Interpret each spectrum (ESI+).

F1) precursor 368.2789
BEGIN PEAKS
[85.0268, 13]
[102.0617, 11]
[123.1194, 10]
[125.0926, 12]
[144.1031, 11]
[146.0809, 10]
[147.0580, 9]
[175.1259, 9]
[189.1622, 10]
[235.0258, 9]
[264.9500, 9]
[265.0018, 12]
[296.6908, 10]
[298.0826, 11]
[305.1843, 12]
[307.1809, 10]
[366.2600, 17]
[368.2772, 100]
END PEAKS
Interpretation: Main product ions: 189.1622 C14H21+, 146.0809 C6H12NO3+, 144.1031 C7H14NO2+, 85.0268 C4H5O2+. CAR 14:2, C21H37NO4, [M+H]+; acylcarnitine by its class-specific fragments. Retention 5.2 min.

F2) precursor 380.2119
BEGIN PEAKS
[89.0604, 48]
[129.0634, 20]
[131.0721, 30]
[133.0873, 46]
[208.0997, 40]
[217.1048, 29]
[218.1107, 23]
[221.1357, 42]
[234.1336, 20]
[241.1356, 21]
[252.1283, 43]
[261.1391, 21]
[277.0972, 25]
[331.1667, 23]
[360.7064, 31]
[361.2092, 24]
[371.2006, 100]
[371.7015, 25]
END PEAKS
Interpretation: Unknown. Retention 3.1 min.

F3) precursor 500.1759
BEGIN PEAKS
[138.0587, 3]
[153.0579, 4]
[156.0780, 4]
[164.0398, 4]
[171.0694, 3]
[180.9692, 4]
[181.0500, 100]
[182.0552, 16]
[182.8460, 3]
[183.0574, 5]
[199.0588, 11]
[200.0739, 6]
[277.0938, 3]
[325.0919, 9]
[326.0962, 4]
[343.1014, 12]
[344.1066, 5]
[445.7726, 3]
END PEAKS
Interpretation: Ion C22H30NO12+, likely [M+NH4]+ of C22H26O12; structure open. Likely class: Tannins. Retention 3.0 min.
Structure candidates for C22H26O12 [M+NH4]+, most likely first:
- 4-Hydroxy-2-methoxyphenol 1-O-(6-O-syringoyl)glucoside, COc1cc(O)ccc1OC1OC(COC(=O)c2cc(OC)c(O)c(OC)c2)C(O)C(O)C1O: 0.23
- COc1cc(OC2OC(COC(=O)c3cc(OC)c(O)c(OC)c3)C(O)C(O)C2O)ccc1O: 0.12
- none of these: 0.65

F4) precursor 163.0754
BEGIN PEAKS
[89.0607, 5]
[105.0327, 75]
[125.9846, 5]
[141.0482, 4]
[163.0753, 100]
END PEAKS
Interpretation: Ion formula C10H11O2+; adduct and structure open. Possibly formed in the source. Retention 6.3 min.

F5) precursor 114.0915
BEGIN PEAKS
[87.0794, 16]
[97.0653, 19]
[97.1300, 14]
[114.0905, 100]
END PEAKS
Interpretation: Fragment formulas: 97.0653 C6H9O+, 87.0794 C5H11O+. Ion formula C6H12NO+; adduct and structure open. Retention 4.4 min.

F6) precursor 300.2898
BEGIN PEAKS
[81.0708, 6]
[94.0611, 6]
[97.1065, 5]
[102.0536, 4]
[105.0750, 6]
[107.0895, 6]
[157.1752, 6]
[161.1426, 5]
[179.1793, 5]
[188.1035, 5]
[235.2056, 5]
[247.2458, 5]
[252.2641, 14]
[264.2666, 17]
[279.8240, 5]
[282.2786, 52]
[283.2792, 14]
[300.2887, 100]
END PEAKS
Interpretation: Main product ions: 282.2786 C18H36NO+, 264.2666 C18H34N+. Ion formula C18H38NO2+; adduct and structure open. Retention 5.6 min.

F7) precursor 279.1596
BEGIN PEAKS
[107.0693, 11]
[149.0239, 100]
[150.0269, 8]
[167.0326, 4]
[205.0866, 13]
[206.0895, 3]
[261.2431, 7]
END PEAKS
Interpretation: Ion C16H23O4+, likely [M+H]+ of C16H22O4; structure open. Likely class: Benzene and substituted derivatives. Retention 6.5 min.

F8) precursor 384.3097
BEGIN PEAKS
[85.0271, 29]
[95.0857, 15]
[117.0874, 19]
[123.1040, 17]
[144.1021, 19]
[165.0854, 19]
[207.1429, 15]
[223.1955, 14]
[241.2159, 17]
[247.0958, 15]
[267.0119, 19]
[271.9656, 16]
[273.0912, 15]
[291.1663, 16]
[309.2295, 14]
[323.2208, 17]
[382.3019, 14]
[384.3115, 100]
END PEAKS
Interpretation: CAR 15:1, C22H41NO4, [M+H]+; acylcarnitine by its class-specific fragments. Retention 5.7 min.

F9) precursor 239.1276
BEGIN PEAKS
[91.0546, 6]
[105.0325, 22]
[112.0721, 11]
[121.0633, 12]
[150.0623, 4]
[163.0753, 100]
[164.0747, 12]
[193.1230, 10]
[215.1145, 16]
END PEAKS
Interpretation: Ion C13H19O4+, likely [M+H]+ of C13H18O4; structure open. Likely class: Benzene and substituted derivatives. Retention 4.1 min.
Structure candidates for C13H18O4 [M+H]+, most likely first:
- 1-(2-hydroxypropoxy)propan-2-yl benzoate, CC(O)COCC(C)OC(=O)c1ccccc1: 0.30
- 3-(3-hydroxypropoxy)propyl benzoate, O=C(OCCCOCCCO)c1ccccc1: 0.12
- 2-(2-hydroxypropoxy)propyl benzoate, CC(O)COC(C)COC(=O)c1ccccc1: 0.06
- 1-(1-hydroxypropan-2-yloxy)propan-2-yl benzoate, CC(CO)OCC(C)OC(=O)c1ccccc1: 0.06
- 2-(1-hydroxypropan-2-yloxy)propyl benzoate, CC(CO)OC(C)COC(=O)c1ccccc1: 0.03
- none of these: 0.43

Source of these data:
Source: Homo sapiens
MS platform: maXis
Time: week 8
Method: C18 positive ESI, maXis Q-TOF
Treatment: personal products resumed
Clinical group: healthy
Material: skin swab, Armpit
Title: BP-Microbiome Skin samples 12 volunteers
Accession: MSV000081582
